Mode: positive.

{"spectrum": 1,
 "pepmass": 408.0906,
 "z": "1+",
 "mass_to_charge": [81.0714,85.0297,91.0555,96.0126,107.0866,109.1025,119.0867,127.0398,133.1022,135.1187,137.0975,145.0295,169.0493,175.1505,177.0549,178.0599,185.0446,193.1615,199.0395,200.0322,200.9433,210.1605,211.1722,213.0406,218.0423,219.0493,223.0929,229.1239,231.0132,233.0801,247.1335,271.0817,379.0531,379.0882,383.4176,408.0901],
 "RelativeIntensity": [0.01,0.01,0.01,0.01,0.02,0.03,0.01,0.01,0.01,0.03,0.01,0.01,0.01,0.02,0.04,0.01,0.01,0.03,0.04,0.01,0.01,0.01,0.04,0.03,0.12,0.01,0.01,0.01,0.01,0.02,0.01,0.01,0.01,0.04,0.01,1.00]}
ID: Likely formula C16H19NO10 ([M+Na]+, ion C16H19NNaO10+). Another ion of the same compound would help confirm this. RT = 2.3 min.
Fragment ions: 408.0901: C16H19NNaO10+ (precursor); 379.0882: C15H18NNaO9+•; 271.0817: C12H15O7+ (loss of C4H4NNaO3); 231.0132: C8H7O8+ (loss of C8H12NNaO2); 218.0423: C9H9NNaO4+ (loss of C7H10O6); 213.0406: C9H9O6+ (loss of C7H10NNaO4); 200.0322: C9H7NNaO3+; 199.0395: C12H7O3+; 185.0446: C8H9O5+; 177.0549: C10H9O3+; 169.0493: C8H9O4+; 145.0295: C9H5O2+; 137.0975: C9H13O+; 133.1022: C10H13+; 127.0398: C6H7O3+; 119.0867: C9H11+; 107.0866: C8H11+

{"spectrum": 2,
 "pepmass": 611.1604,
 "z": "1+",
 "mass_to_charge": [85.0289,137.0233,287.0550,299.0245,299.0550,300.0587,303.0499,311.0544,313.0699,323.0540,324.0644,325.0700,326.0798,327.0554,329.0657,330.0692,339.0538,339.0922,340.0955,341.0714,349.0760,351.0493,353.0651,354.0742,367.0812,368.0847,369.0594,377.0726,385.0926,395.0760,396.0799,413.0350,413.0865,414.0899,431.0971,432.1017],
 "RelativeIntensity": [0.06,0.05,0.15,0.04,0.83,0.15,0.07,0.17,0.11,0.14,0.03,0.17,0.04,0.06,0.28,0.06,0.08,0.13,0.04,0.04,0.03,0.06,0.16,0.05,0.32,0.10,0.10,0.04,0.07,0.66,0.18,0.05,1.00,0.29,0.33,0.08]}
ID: Ion formula C27H31O16+; adduct and structure open. RT = 2.3 min.
Fragment ions: 431.0971: C21H19O10+ (loss of C6H12O6); 413.0865: C21H17O9+ (loss of C6H14O7); 413.0350: C16H13O13+ (loss of C11H18O3); 385.0926: C20H17O8+; 377.0726: C14H17O12+; 369.0594: C19H13O8+; 367.0812: C20H15O7+; 353.0651: C19H13O7+; 341.0714: C11H17O12+; 339.0922: C12H19O11+; 329.0657: C17H13O7+; 327.0554: C10H15O12+; 325.0700: C18H13O6+; 323.0540: C18H11O6+; 313.0699: C17H13O6+; 311.0544: C17H11O6+; 303.0499: C15H11O7+; 299.0550: C16H11O6+; 299.0245: C8H11O12+; 287.0550: C15H11O6+; 137.0233: C7H5O3+; 85.0289: C4H5O2+

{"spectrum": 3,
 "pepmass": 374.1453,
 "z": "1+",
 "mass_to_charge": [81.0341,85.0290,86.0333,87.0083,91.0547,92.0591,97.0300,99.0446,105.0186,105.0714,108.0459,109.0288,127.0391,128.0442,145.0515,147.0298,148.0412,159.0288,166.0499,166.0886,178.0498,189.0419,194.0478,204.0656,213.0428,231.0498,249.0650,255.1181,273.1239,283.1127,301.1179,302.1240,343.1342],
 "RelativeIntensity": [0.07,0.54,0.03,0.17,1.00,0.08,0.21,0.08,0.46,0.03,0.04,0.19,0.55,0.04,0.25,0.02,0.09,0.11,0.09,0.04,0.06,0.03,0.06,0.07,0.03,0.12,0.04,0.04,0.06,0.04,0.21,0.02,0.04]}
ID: Ion formula C16H24NO9+; adduct and structure open. RT = 2.4 min.
Fragment ions: 301.1179: C13H19NO7+•; 231.0498: C9H11O7+ (loss of C7H13NO2); 204.0656: C11H10NO3+ (loss of C5H14O6); 178.0498: C9H8NO3+ (loss of C7H16O6); 166.0499: C8H8NO3+; 159.0288: C6H7O5+; 127.0391: C6H7O3+; 109.0288: C6H5O2+; 105.0186: C3H5O4+; 99.0446: C5H7O2+; 91.0547: C7H7+; 87.0083: C3H3O3+; 85.0290: C4H5O2+; 81.0341: C5H5O+

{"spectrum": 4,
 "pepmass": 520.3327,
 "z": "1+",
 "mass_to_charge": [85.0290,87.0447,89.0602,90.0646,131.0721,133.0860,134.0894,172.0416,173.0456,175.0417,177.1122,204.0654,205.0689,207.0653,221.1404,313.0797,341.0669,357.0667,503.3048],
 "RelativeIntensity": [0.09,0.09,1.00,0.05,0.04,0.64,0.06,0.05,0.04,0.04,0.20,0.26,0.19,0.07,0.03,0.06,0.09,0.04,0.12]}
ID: Ion formula C22H50NO12+; adduct and structure open. RT = 2.4 min.
Fragment ions: 503.3048: C22H47O12+ (loss of NH3); 207.0653: C11H11O4+; 204.0654: C11H10NO3+; 177.1122: C8H17O4+; 133.0860: C6H13O3+; 89.0602: C4H9O2+; 87.0447: C4H7O2+; 85.0290: C4H5O2+

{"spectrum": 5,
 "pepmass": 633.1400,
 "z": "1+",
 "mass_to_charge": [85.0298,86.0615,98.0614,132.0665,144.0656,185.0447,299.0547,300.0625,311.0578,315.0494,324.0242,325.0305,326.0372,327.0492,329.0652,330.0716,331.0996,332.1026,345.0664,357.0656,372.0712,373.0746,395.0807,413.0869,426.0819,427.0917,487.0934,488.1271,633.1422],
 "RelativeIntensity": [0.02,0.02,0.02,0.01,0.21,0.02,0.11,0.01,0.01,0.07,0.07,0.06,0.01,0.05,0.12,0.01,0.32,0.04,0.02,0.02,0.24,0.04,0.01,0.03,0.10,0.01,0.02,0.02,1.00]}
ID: [M+Na]+ of C27H30O16: RUTIN, CC1OC(OCC2OC(Oc3c(-c4ccc(O)c(O)c4)oc4cc(O)cc(O)c4c3=O)C(O)C(O)C2O)C(O)C(O)C1O, or an isomer much like it. Class: Flavonoids. RT = 2.4 min.
Fragment ions: 633.1422: C27H30NaO16+ (precursor); 426.0819: C18H18O12+•; 372.0712: C15H16O11+•; 331.0996: C12H20NaO9+; 324.0242: C15H9NaO7+•; 185.0447: C8H9O5+
Possible structures for C27H30O16 [M+Na]+ (probability): RUTIN, CC1OC(OCC2OC(Oc3c(-c4ccc(O)c(O)c4)oc4cc(O)cc(O)c4c3=O)C(O)C(O)C2O)C(O)C(O)C1O 37%; CC1OC(OCC2OC(Oc3c(-c4ccc(O)cc4)oc4cc(O)c(O)c(O)c4c3=O)C(O)C(O)C2O)C(O)C(O)C1O 4%; other 59%

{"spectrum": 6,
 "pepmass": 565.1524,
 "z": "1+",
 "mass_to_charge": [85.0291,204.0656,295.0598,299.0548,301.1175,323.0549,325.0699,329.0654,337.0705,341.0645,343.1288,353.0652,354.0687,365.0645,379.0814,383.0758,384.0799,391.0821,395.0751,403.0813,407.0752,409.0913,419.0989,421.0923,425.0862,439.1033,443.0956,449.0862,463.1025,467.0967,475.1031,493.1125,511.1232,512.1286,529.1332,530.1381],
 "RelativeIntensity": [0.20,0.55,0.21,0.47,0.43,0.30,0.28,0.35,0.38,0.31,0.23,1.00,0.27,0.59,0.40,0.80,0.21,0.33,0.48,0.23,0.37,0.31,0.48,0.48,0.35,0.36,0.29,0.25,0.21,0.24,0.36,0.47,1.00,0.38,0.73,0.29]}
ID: Likely formula C26H28O14 ([M+H]+, ion C26H29O14+). RT = 2.5 min.
Fragment ions: 529.1332: C26H25O12+ (loss of 2 H2O); 511.1232: C26H23O11+ (loss of 3 H2O); 493.1125: C26H21O10+ (loss of H8O4); 475.1031: C26H19O9+ (loss of H10O5); 467.0967: C24H19O10+ (loss of C2H10O4); 463.1025: C25H19O9+ (loss of CH10O5); 449.0862: C24H17O9+ (loss of C2H12O5); 439.1033: C23H19O9+ (loss of C3H10O5); 421.0923: C23H17O8+ (loss of C3H12O6); 419.0989: C20H19O10+ (loss of C6H10O4); 403.0813: C23H15O7+ (loss of C3H14O7); 383.0758: C20H15O8+ (loss of C6H14O6); 353.0652: C19H13O7+; 341.0645: C18H13O7+; 337.0705: C19H13O6+; 329.0654: C17H13O7+; 325.0699: C18H13O6+; 323.0549: C18H11O6+; 299.0548: C16H11O6+; 295.0598: C17H11O5+; 85.0291: C4H5O2+

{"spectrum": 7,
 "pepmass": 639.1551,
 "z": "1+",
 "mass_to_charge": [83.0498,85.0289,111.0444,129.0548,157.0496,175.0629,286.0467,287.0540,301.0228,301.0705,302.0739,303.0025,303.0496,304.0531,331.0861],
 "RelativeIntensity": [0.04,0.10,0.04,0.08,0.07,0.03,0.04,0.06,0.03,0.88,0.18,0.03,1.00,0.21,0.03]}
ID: Ion formula C28H31O17+; adduct and structure open. RT = 2.6 min.
Fragment ions: 303.0496: C15H11O7+; 301.0705: C16H13O6+; 157.0496: C7H9O4+; 129.0548: C6H9O3+; 85.0289: C4H5O2+

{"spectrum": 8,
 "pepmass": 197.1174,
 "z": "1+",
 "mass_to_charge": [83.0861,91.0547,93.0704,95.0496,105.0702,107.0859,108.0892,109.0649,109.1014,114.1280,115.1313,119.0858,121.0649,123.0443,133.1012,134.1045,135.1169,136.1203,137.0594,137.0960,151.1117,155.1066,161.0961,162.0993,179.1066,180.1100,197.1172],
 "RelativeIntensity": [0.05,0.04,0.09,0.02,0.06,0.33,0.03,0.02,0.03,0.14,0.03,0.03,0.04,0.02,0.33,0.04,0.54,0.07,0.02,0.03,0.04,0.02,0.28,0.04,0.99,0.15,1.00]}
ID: Neutral formula C11H16O3 ([M+H]+); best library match Loliolide, SMILES CC1(C)CC(O)CC2(C)OC(=O)C=C12. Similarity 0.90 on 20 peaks. RT = 2.6 min.
Fragment ions: 197.1172: C11H17O3+ (precursor); 179.1066: C11H15O2+ (loss of H2O); 161.0961: C11H13O+ (loss of 2 H2O); 151.1117: C10H15O+ (loss of CH2O2); 137.0960: C9H13O+ (loss of C2H4O2); 137.0594: C8H9O2+ (loss of C3H8O); 135.1169: C10H15+ (loss of CH2O3); 133.1012: C10H13+ (loss of CH2O2 + H2O); 123.0443: C7H7O2+ (loss of C4H10O); 121.0649: C8H9O+ (loss of C3H8O2); 119.0858: C9H11+ (loss of C2H6O3); 109.1014: C8H13+ (loss of C3H4O3); 109.0649: C7H9O+ (loss of C4H8O2); 107.0859: C8H11+ (loss of C3H6O3); 105.0702: C8H9+ (loss of C3H8O3); 95.0496: C6H7O+ (loss of C5H10O2); 93.0704: C7H9+ (loss of C4H8O3); 91.0547: C7H7+ (loss of C4H10O3)

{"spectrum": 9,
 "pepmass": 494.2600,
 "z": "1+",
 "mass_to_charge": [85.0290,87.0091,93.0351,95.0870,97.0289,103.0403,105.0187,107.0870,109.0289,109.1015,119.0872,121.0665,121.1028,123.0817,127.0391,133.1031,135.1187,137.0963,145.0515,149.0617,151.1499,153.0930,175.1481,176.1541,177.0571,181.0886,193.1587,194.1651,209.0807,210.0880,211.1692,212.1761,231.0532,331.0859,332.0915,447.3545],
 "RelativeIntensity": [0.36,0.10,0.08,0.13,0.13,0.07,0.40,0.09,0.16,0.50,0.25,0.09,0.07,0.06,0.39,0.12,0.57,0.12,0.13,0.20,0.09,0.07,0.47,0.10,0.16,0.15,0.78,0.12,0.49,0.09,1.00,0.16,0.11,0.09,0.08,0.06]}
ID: Likely formula C22H36O11 ([M+NH4]+, ion C22H40NO11+). RT = 2.6 min.
Fragment ions: 231.0532: C12H9NO4+•; 211.1692: C13H23O2+; 209.0807: C11H13O4+; 193.1587: C13H21O+; 181.0886: C13H11N+•; 177.0571: C13H7N+•; 175.1481: C13H19+; 137.0963: C9H13O+; 127.0391: C6H7O3+; 123.0817: C8H11O+; 109.1015: C8H13+; 109.0289: C6H5O2+; 105.0187: C3H5O4+; 97.0289: C5H5O2+; 85.0290: C4H5O2+

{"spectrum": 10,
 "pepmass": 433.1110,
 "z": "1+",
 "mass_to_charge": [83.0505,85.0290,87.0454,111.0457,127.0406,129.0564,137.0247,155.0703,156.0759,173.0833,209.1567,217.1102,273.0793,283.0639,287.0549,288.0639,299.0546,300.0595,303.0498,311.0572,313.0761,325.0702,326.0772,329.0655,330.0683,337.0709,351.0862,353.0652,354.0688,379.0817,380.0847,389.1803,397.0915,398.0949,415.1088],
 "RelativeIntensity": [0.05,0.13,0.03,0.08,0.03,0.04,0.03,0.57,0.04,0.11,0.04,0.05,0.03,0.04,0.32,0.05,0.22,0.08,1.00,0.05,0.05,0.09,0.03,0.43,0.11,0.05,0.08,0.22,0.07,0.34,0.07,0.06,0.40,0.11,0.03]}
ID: Ion formula C21H21O10+; adduct and structure open. RT = 2.7 min.
Fragment ions: 397.0915: C21H17O8+ (loss of 2 H2O); 379.0817: C21H15O7+ (loss of 3 H2O); 353.0652: C19H13O7+ (loss of C2H8O3); 351.0862: C20H15O6+ (loss of CH6O4); 337.0709: C19H13O6+ (loss of C2H8O4); 329.0655: C17H13O7+ (loss of C4H8O3); 325.0702: C18H13O6+ (loss of C3H8O4); 311.0572: C17H11O6+ (loss of C4H10O4); 303.0498: C15H11O7+ (loss of C6H10O3); 299.0546: C16H11O6+ (loss of C5H10O4); 287.0549: C15H11O6+ (loss of C6H10O4); 155.0703: C8H11O3+; 85.0290: C4H5O2+

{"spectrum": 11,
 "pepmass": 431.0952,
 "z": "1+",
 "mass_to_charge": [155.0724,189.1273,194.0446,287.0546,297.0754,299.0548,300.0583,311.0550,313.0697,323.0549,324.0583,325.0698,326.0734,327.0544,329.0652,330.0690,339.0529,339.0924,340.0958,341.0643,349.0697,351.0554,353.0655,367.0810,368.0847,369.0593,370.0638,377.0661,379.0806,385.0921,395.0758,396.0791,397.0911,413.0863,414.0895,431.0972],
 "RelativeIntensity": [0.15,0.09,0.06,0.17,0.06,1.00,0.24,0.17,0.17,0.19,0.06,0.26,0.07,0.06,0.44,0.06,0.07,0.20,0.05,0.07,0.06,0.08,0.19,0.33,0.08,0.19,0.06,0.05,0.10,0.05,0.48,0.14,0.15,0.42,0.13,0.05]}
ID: Ion formula C21H19O10+; adduct and structure open. RT = 2.7 min.
Fragment ions: 431.0972: C21H19O10+ (precursor); 413.0863: C21H17O9+ (loss of H2O); 395.0758: C21H15O8+ (loss of 2 H2O); 385.0921: C20H17O8+ (loss of CH2O2); 377.0661: C21H13O7+ (loss of 3 H2O); 367.0810: C20H15O7+ (loss of CH2O2 + H2O); 353.0655: C19H13O7+ (loss of C2H6O3); 349.0697: C20H13O6+ (loss of CH6O4); 329.0652: C17H13O7+ (loss of C4H6O3); 325.0698: C18H13O6+ (loss of C3H6O4); 323.0549: C18H11O6+ (loss of C3H8O4); 313.0697: C17H13O6+ (loss of C4H6O4); 311.0550: C17H11O6+ (loss of C4H8O4); 299.0548: C16H11O6+ (loss of C5H8O4); 297.0754: C17H13O5+ (loss of C4H6O5); 287.0546: C15H11O6+ (loss of C6H8O4)

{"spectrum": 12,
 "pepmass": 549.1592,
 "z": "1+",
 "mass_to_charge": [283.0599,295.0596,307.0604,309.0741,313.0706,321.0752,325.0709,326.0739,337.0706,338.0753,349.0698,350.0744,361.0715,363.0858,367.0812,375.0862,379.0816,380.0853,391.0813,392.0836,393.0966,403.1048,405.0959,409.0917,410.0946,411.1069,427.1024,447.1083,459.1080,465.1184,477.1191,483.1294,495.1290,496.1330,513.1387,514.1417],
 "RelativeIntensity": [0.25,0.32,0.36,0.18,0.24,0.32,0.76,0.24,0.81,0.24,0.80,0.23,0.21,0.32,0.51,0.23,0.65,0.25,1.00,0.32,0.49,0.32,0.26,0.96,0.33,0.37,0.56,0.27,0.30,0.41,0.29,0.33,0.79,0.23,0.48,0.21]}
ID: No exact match. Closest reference: Isoschaftoside, O=c1cc(-c2ccc(O)cc2)oc2c(C3OC(CO)C(O)C(O)C3O)c(O)c(C3OCC(O)C(O)C3O)c(O)c12 ([M+H]+ 565.1552), shifted by -15.9949 (-O). Likely C26H28O13, observed as [M+H]+. Suggests one oxygen fewer (a deoxy form). The link is tentative. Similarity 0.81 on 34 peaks. RT = 2.8 min.
Fragment ions: 513.1387: C26H25O11+ (loss of 2 H2O); 495.1290: C26H23O10+ (loss of 3 H2O); 483.1294: C25H23O10+ (loss of CH6O3); 477.1191: C26H21O9+ (loss of H8O4); 465.1184: C25H21O9+ (loss of CH8O4); 459.1080: C26H19O8+ (loss of H10O5); 447.1083: C25H19O8+ (loss of CH10O5); 427.1024: C22H19O9+ (loss of C4H10O4); 411.1069: C22H19O8+ (loss of C4H10O5); 405.0959: C23H17O7+ (loss of C3H12O6); 367.0812: C20H15O7+ (loss of C6H14O6); 337.0706: C19H13O6+; 325.0709: C18H13O6+; 321.0752: C19H13O5+; 313.0706: C17H13O6+; 307.0604: C18H11O5+; 295.0596: C17H11O5+

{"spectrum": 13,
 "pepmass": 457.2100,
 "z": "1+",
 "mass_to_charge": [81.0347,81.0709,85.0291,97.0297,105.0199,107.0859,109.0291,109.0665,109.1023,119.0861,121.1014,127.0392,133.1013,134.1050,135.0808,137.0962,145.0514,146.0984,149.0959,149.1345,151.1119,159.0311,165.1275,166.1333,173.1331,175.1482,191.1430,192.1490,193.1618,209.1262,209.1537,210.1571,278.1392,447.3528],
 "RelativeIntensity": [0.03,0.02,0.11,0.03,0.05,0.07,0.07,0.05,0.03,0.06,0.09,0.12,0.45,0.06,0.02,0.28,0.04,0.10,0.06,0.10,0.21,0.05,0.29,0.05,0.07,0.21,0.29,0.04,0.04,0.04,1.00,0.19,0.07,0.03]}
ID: Likely formula C22H32O10 ([M+H]+, ion C22H33O10+). RT = 2.8 min.
Fragment ions: 209.1537: C13H21O2+; 191.1430: C13H19O+; 175.1482: C13H19+; 173.1331: C13H17+; 165.1275: C11H17O+; 151.1119: C10H15O+; 149.0959: C10H13O+; 137.0962: C9H13O+; 133.1013: C10H13+; 127.0392: C6H7O3+; 121.1014: C9H13+; 119.0861: C9H11+; 109.0291: C6H5O2+; 107.0859: C8H11+; 85.0291: C4H5O2+
Possible structures for C22H32O10 [M+H]+ (probability): CC1=CC(=O)CC(C)(C)C1C=CC(C)OC1OC(COC(=O)CC(=O)O)C(O)C(O)C1O (in silico) 19%; other 81%

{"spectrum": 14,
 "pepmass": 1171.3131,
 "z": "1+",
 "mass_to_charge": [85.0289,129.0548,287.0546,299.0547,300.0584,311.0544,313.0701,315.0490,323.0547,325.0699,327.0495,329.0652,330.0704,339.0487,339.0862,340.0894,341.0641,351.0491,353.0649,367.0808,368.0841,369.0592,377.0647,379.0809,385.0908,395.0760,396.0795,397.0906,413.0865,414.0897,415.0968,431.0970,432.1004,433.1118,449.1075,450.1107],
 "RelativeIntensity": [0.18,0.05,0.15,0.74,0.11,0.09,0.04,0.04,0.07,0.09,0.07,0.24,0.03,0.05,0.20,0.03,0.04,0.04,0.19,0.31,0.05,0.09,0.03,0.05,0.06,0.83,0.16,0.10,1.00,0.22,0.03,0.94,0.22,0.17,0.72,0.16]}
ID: Ion formula C54H59O29+; adduct and structure open. Another ion of the same compound would help confirm this. RT = 2.9 min.
Fragment ions: 449.1075: C21H21O11+; 433.1118: C21H21O10+; 431.0970: C21H19O10+; 413.0865: C21H17O9+; 397.0906: C21H17O8+; 395.0760: C21H15O8+; 385.0908: C20H17O8+; 379.0809: C21H15O7+; 367.0808: C20H15O7+; 353.0649: C19H13O7+; 339.0862: C19H15O6+; 329.0652: C17H13O7+; 327.0495: C17H11O7+; 325.0699: C18H13O6+; 323.0547: C18H11O6+; 315.0490: C16H11O7+; 313.0701: C17H13O6+; 311.0544: C17H11O6+; 299.0547: C16H11O6+; 287.0546: C15H11O6+; 129.0548: C6H9O3+; 85.0289: C4H5O2+

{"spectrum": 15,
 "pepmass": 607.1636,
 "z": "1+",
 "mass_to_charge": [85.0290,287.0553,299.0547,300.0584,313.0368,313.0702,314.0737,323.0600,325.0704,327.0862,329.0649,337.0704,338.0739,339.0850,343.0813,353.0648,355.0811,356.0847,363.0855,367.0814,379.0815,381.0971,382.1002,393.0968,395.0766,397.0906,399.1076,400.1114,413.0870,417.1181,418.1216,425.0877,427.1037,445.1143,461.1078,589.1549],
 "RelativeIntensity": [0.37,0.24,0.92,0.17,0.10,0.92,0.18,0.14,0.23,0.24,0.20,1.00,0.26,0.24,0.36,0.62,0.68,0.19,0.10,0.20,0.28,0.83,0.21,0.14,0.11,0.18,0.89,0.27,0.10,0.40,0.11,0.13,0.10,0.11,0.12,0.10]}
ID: Likely formula C28H30O15 ([M+H]+, ion C28H31O15+). RT = 2.9 min.
Fragment ions: 589.1549: C28H29O14+ (loss of H2O); 461.1078: C22H21O11+ (loss of C6H10O4); 445.1143: C22H21O10+ (loss of C6H10O5); 427.1037: C22H19O9+ (loss of C6H12O6); 425.0877: C22H17O9+ (loss of C6H14O6); 417.1181: C21H21O9+ (loss of C7H10O6); 413.0870: C21H17O9+ (loss of C7H14O6); 399.1076: C21H19O8+; 397.0906: C21H17O8+; 395.0766: C21H15O8+; 393.0968: C22H17O7+; 381.0971: C21H17O7+; 379.0815: C21H15O7+; 367.0814: C20H15O7+; 363.0855: C21H15O6+; 355.0811: C19H15O7+; 353.0648: C19H13O7+; 343.0813: C18H15O7+; 337.0704: C19H13O6+; 329.0649: C17H13O7+; 327.0862: C18H15O6+; 325.0704: C18H13O6+; 323.0600: C11H15O11+; 313.0702: C17H13O6+; 313.0368: C16H9O7+; 299.0547: C16H11O6+; 287.0553: C15H11O6+; 85.0290: C4H5O2+

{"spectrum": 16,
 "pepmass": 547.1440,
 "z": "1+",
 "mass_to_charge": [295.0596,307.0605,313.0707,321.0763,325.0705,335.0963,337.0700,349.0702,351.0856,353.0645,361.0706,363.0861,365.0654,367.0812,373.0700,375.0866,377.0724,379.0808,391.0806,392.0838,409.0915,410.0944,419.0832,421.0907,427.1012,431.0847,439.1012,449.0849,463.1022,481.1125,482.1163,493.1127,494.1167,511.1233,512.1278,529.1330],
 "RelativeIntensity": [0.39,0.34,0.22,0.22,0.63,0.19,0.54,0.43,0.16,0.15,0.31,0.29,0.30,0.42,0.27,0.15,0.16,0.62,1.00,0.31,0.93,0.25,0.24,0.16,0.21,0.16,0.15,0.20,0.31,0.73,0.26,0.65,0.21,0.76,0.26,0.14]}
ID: Level 3: related to the [M+H]+ ion of Isoschaftoside, O=c1cc(-c2ccc(O)cc2)oc2c(C3OC(CO)C(O)C(O)C3O)c(O)c(C3OCC(O)C(O)C3O)c(O)c12, with -H2O (-18.0106 Da). Ion formula C26H27O13+. Treat the relationship as a lead only. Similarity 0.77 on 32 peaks. RT = 3.0 min.
Fragment ions: 529.1330: C26H25O12+ (loss of H2O); 511.1233: C26H23O11+ (loss of 2 H2O); 493.1127: C26H21O10+ (loss of 3 H2O); 481.1125: C25H21O10+ (loss of CH6O3); 463.1022: C25H19O9+ (loss of CH8O4); 439.1012: C23H19O9+ (loss of C3H8O4); 427.1012: C22H19O9+ (loss of C4H8O4); 421.0907: C23H17O8+ (loss of C3H10O5); 409.0915: C22H17O8+ (loss of C4H10O5); 379.0808: C21H15O7+ (loss of C5H12O6); 367.0812: C20H15O7+ (loss of C6H12O6); 363.0861: C21H15O6+ (loss of C5H12O7); 351.0856: C20H15O6+ (loss of C6H12O7); 349.0702: C20H13O6+ (loss of C6H14O7); 337.0700: C19H13O6+; 325.0705: C18H13O6+; 313.0707: C17H13O6+; 307.0605: C18H11O5+; 295.0596: C17H11O5+

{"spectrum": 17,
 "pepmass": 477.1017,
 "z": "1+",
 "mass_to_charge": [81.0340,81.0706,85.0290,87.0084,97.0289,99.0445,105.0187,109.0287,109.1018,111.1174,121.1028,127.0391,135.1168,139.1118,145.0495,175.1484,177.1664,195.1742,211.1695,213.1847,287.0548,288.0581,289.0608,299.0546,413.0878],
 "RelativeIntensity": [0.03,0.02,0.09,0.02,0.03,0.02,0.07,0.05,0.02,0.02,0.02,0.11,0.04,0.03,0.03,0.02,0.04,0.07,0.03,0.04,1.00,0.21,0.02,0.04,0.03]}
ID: Likely formula C22H20O12 ([M+H]+, ion C22H21O12+). RT = 3.0 min.
Fragment ions: 299.0546: C16H11O6+ (loss of C6H10O6); 287.0548: C15H11O6+ (loss of C7H10O6); 127.0391: C6H7O3+; 109.0287: C6H5O2+; 105.0187: C3H5O4+; 85.0290: C4H5O2+
Possible structures for C22H20O12 [M+H]+ (probability): O=C(O)CC1OC(Oc2c(-c3ccc(O)cc3)oc3cc(O)cc(O)c3c2=O)C(O)C(O)C1O 16%; other 84%

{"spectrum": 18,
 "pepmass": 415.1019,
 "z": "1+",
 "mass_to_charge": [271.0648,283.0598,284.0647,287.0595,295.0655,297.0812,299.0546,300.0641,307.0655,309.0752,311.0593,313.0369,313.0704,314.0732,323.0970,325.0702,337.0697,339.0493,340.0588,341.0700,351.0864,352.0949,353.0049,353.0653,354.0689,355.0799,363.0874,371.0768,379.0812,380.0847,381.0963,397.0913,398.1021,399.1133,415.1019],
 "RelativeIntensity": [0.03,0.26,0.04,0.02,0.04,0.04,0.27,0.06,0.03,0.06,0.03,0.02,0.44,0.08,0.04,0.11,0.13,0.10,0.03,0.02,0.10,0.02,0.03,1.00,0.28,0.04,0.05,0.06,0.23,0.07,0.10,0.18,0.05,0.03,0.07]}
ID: Ion formula C21H19O9+; adduct and structure open. Class: Flavonoids. May be an in-source fragment. RT = 3.1 min.
Fragment ions: 415.1019: C21H19O9+ (precursor); 397.0913: C21H17O8+ (loss of H2O); 379.0812: C21H15O7+ (loss of 2 H2O); 371.0768: C19H15O8+ (loss of C2H4O); 353.0653: C19H13O7+ (loss of C2H6O2); 351.0864: C20H15O6+ (loss of CH2O2 + H2O); 339.0493: C18H11O7+ (loss of C3H8O2); 337.0697: C19H13O6+ (loss of C2H6O3); 325.0702: C18H13O6+ (loss of C3H6O3); 313.0704: C17H13O6+ (loss of C4H6O3); 309.0752: C18H13O5+ (loss of C3H6O4); 299.0546: C16H11O6+ (loss of C5H8O3); 283.0598: C16H11O5+ (loss of C5H8O4)

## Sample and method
Organism or sample type: Zea mays
Instrument: Q-Exactive
Run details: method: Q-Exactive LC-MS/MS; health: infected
Dataset: 3D-Maize I
Tags: Maize, Metabolomics, LC-MS/MS
